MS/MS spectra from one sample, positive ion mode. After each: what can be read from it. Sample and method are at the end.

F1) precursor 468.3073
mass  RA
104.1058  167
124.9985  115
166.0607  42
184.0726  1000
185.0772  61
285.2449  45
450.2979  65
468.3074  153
Lipid: LPC 14:0 (C22H46NO7P, [M+H]+). It comes off at 5.0 min.

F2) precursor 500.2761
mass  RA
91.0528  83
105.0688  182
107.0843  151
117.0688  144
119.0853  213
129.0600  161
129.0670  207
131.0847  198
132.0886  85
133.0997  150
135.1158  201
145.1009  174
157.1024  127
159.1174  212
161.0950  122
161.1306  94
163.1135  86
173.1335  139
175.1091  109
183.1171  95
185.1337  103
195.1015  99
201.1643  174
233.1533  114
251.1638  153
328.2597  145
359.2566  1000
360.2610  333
LPE 20:5, C25H42NO7P, [M+H]+; lysophosphatidylethanolamine by its class-specific fragments. It comes off at 5.1 min.

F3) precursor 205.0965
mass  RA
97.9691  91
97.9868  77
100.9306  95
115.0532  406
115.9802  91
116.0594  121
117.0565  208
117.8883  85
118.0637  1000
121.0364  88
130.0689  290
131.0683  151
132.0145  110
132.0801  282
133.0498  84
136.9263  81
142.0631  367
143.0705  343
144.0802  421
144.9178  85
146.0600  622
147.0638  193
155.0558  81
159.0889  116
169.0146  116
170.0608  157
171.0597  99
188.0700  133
C11H12N2O2, [M+H]+: Tryptophan or an isomer (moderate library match). C(=O)(O)C(N)Cc1c[nH]c2ccccc12. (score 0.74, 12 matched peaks). It comes off at 0.8 min.

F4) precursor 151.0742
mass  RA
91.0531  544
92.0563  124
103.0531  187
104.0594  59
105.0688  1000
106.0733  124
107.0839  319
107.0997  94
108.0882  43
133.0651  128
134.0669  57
C9H11O2+; most likely C9H10O2 as [M+H]+. No structure assigned. Likely class: Benzene and substituted derivatives. (p = 0.98). It comes off at 3.4 min.
Possible structures for C9H10O2 [M+H]+ (probability): 3,5-dimethylbenzoic acid, Cc1cc(C)cc(C(=O)O)c1 (12%); 3,4-Dimethylbenzoic acid, Cc1ccc(C(=O)O)cc1C (5%); 2,4-dimethylbenzoic acid, Cc1ccc(C(=O)O)c(C)c1 (4%); none of these (79%)

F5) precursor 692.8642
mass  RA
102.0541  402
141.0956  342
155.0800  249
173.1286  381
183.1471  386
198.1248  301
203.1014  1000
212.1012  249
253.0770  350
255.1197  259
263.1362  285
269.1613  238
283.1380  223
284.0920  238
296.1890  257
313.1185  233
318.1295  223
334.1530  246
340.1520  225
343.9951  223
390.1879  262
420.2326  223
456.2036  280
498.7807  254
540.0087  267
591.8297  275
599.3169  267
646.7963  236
No confident match or formula. It comes off at 2.6 min.

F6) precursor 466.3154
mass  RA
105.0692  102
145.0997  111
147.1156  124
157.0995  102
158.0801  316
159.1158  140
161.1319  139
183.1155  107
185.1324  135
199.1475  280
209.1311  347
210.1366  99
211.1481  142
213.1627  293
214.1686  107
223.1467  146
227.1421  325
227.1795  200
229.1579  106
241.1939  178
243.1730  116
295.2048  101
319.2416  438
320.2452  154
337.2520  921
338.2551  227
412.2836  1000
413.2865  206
glycocholic acid, C26H43NO6, [M+H]+, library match (level 2). SMILES CC(CCC(=O)NCC(=O)O)C1CCC2C3C(O)CC4CC(O)CCC4(C)C3CC(O)C12C. It comes off at 3.5 min.

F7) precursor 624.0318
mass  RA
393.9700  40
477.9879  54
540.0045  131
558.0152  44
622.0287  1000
Unassigned. It comes off at 1.6 min.

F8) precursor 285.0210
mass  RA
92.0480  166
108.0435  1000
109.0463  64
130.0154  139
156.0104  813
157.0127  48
[M+H]+ of C10H9ClN4O2S: Sulfachloropyridazine, Nc1ccc(S(=O)(=O)Nc2ccc(Cl)nn2)cc1, or an isomer much like it. (p = 0.94). It comes off at 2.7 min.
Possible structures for C10H9ClN4O2S [M+H]+ (probability): Sulfachloropyridazine, Nc1ccc(S(=O)(=O)Nc2ccc(Cl)nn2)cc1 (45%); Sulfaclozine, Nc1ccc(S(=O)(=O)Nc2cncc(Cl)n2)cc1 (4%); none of these (51%)

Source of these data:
Organism: Homo sapiens
MS platform: maXis
Preparation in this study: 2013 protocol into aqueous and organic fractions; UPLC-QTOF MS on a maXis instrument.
Sample: method: organic extract, maXis; material: gastrointestinal mucosal biopsy or stool
Dataset: Human dataset
MassIVE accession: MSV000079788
